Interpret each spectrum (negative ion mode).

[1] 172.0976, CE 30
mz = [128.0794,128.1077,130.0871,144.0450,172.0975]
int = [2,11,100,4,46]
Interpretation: Ion formula C8H14NO3-; adduct and structure open. Class: Carboxylic acids and derivatives. Possibly formed in the source. RT = 3.6 min.
Peak formulas, by exact mass: 128.1077: C7H14NO- (loss of CO2); 130.0871: C6H12NO2- (loss of C2H2O); 172.0975: C8H14NO3- precursor

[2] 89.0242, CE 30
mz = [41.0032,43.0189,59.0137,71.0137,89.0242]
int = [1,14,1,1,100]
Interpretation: Ion formula C3H5O3-; adduct and structure open. RT = 3.6 min.
Peak formulas, by exact mass: 41.0032: C2HO- (loss of CH4O2); 43.0189: C2H3O- (loss of CH2O2); 59.0137: C2H3O2- (loss of CH2O); 71.0137: C3H3O2- (loss of H2O); 89.0242: C3H5O3- precursor

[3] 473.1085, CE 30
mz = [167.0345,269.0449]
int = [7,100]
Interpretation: Ion formula C23H21O11-; adduct and structure open. Possibly formed in the source. RT = 3.6 min.
Peak formulas, by exact mass: 167.0345: C8H7O4-; 269.0449: C15H9O5-

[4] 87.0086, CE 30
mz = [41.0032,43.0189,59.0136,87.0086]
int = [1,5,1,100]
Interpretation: Ion formula C3H3O3-; adduct and structure open. RT = 3.6 min.
Peak formulas, by exact mass: 41.0032: C2HO- (loss of CH2O2); 43.0189: C2H3O- (loss of CO2); 59.0136: C2H3O2- (loss of CO); 87.0086: C3H3O3- precursor

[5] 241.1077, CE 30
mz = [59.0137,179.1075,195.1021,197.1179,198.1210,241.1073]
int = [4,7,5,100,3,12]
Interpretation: Ion formula C12H17O5-; adduct and structure open. RT = 3.6 min.
Peak formulas, by exact mass: 179.1075: C11H15O2- (loss of CH2O3); 195.1021: C11H15O3- (loss of CH2O2); 197.1179: C11H17O3- (loss of CO2); 241.1073: C12H17O5- precursor

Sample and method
Sample origin: Mus musculus
Acquired on: Thermo Orbitrap Exploris 120
Study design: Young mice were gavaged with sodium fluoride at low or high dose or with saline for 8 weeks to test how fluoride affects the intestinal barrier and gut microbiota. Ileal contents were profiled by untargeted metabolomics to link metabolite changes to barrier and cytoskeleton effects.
Dose: 24 mg/kg
Extract: 80% methanol-water
Treatment: sodium fluoride (gavage)
Strain: C57BL/6J
Material: ileal contents
Time: 8 weeks
Study: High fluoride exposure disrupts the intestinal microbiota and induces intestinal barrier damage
